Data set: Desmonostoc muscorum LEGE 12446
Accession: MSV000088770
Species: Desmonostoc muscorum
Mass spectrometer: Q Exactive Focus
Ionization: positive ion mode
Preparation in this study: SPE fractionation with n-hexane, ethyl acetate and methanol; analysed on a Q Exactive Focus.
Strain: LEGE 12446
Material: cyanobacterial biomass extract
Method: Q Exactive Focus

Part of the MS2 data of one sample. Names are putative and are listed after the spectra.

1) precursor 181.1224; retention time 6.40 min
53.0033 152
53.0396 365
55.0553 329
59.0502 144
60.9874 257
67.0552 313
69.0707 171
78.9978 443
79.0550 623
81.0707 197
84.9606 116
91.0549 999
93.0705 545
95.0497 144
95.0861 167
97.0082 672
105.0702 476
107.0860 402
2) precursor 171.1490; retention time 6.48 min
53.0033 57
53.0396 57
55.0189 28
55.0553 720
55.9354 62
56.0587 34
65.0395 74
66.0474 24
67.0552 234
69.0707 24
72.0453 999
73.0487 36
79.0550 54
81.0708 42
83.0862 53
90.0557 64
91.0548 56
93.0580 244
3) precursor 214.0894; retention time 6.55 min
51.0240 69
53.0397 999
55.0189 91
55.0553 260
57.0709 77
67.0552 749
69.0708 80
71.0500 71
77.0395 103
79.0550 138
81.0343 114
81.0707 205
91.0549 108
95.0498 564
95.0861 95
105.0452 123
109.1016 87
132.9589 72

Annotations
1 (181.1224): C11H17O2+; most likely C11H16O2 as [M+H]+. No structure assigned.
Annotated peaks: 53.0033: C3HO+; 53.0396: C4H5+; 55.0553: C4H7+; 59.0502: C3H7O+; 67.0552: C5H7+; 69.0707: C5H9+; 79.0550: C6H7+; 81.0707: C6H9+; 91.0549: C7H7+ (C4H10O2 lost); 93.0705: C7H9+ (C4H8O2 lost); 95.0497: C6H7O+ (C5H10O lost); 95.0861: C7H11+ (C4H6O2 lost); 105.0702: C8H9+ (C3H8O2 lost); 107.0860: C8H11+ (C3H6O2 lost)
Candidates for C11H16O2 [M+H]+, with the chance of each: Dihydroactinidiolide, CC1(C)CCCC2(C)OC(=O)C=C12 (0.13); 5-methyl-6-[(1E,3E)-penta-1,3-dienyl]oxan-2-one, CC=CC=CC1OC(=O)CCC1C (0.06); C=C(C)C1CC(=O)C2(C)OC2(C)C1 (0.05); 6,6,8-trimethyl-2-oxabicyclo[3.3.1]non-7-en-3-one, CC1=CC(C)(C)C2CC(=O)OC1C2 (0.03); none of these (0.73)
2 (171.1490): C9H19N2O+; most likely C9H18N2O as [M+H]+. No structure assigned.
Annotated peaks: 53.0033: C3HO+; 53.0396: C4H5+; 55.0553: C4H7+; 65.0395: C5H5+; 67.0552: C5H7+; 72.0453: C3H6NO+ (C6H13N lost); 79.0550: C6H7+ (C3H12N2O lost); 81.0708: C6H9+ (C3H10N2O lost); 83.0862: C6H11+ (C3H8N2O lost); 91.0548: C7H7+ (C2H12N2O lost); 93.0580: C6H7N+•
Candidates for C9H18N2O [M+H]+, with the chance of each: 3-Cyclohexyl-1,1-dimethylurea, CN(C)C(=O)NC1CCCCC1 (0.39); none of these (0.61)
3 (214.0894): Composition C10H16NO2S+; not identified further.
Annotated peaks: 51.0240: C4H3+; 53.0397: C4H5+; 55.0189: C3H3O+; 55.0553: C4H7+; 57.0709: C4H9+; 67.0552: C5H7+; 69.0708: C5H9+; 71.0500: C4H7O+; 77.0395: C6H5+; 79.0550: C6H7+; 81.0343: C5H5O+; 81.0707: C6H9+; 91.0549: C7H7+; 95.0498: C6H7O+; 95.0861: C7H11+; 109.1016: C8H13+
